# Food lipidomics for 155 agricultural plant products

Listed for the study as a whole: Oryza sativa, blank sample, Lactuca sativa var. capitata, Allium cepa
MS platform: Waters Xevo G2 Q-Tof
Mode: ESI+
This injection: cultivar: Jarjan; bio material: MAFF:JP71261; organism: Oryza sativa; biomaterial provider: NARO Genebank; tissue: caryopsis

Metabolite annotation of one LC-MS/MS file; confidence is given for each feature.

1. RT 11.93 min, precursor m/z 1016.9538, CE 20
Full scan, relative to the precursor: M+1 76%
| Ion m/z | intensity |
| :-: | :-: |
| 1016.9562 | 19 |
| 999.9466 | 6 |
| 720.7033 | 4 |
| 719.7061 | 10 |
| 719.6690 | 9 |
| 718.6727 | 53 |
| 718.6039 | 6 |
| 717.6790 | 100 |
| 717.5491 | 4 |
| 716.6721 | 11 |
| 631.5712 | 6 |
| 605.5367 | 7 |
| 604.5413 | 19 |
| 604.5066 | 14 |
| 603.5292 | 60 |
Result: The ion is C65H126NO6+.
Peak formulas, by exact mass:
  604.5066 C38H68O5+•
  604.5413 C39H72O4+•
  716.6721 C43H90NO6+
  717.6790 C47H89O4+
  718.6727 C46H88NO4+
  1016.9562 precursor

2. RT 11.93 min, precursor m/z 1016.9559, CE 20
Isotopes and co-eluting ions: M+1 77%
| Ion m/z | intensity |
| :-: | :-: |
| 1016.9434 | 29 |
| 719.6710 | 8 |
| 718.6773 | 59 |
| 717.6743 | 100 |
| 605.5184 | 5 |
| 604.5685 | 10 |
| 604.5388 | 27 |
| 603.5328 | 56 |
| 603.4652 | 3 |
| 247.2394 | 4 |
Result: Lipid: TG 62:2 (C65H122O6, [M+NH4]+).
Peak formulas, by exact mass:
  603.5328 C39H71O4+
  604.5685 C39H74NO3+
  605.5184 C38H69O5+
  717.6743 C47H89O4+

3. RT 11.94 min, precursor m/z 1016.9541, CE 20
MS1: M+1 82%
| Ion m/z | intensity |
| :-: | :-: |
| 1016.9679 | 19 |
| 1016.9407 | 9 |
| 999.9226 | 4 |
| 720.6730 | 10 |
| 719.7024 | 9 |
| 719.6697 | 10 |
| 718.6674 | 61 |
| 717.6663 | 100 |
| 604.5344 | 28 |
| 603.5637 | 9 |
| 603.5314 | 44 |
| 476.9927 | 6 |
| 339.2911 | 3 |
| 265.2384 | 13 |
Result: The ion is C65H126NO6+. Class: Glycerolipids.
Peak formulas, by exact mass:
  603.5314 C39H71O4+
  604.5344 C38H70NO4+
  717.6663 C46H87NO4+•
  718.6674 C46H88NO4+
  1016.9679 precursor

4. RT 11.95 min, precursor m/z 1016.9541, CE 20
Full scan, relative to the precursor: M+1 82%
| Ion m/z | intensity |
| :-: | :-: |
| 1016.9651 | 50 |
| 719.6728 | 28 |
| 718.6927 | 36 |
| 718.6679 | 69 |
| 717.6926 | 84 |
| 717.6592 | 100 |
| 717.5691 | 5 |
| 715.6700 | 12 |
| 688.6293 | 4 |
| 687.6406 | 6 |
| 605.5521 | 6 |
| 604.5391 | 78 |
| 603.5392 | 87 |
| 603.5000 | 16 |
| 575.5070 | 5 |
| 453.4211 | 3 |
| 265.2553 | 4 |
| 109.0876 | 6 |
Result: The ion is C65H126NO6+.
Peak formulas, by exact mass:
  575.5070 C37H67O4+
  603.5392 C39H71O4+
  604.5391 C39H72O4+•
  605.5521 C39H73O4+
  717.6592 C46H87NO4+•
  718.6679 C46H88NO4+
  1016.9651 precursor

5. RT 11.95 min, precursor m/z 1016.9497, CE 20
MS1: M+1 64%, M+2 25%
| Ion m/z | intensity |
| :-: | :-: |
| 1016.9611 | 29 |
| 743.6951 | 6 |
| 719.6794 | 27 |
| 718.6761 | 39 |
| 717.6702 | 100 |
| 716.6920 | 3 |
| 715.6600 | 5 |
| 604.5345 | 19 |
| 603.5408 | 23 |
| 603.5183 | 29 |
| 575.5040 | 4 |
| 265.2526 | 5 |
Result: The ion is C65H126NO6+.
Peak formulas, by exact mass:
  265.2526 C18H33O+
  575.5040 C37H67O4+
  603.5183 C38H69NO4+•
  604.5345 C38H70NO4+
  715.6600 C47H87O4+
  717.6702 C47H89O4+
  743.6951 C49H91O4+
  1016.9611 precursor

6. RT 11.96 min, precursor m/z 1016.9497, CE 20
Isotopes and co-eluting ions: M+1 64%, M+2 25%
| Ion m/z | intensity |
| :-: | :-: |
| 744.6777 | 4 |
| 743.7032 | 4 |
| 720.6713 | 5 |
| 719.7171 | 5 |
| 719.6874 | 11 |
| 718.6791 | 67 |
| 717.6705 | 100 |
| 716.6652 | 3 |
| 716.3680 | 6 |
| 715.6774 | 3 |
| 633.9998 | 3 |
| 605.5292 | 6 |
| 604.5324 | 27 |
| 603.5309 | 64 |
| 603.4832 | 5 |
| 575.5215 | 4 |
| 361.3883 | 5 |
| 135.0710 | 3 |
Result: The ion is C65H126NO6+.
Peak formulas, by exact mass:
  603.5309 C39H71O4+
  717.6705 C47H89O4+
  719.6874 C47H91O4+

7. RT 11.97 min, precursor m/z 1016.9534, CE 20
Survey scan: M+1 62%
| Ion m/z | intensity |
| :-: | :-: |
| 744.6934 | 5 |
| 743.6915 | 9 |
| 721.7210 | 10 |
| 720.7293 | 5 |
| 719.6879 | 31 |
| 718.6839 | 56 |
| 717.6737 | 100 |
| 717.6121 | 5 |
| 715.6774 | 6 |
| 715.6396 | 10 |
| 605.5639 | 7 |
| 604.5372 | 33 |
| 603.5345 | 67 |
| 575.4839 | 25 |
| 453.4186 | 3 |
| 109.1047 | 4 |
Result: Lipid: TG 62:2 (C65H122O6, [M+NH4]+). Sum composition; the individual chains are not resolved.
Peak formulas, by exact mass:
  603.5345 C39H71O4+
  715.6774 C44H91O6+
  717.6737 C47H89O4+
  719.6879 C47H91O4+
  743.6915 C49H91O4+
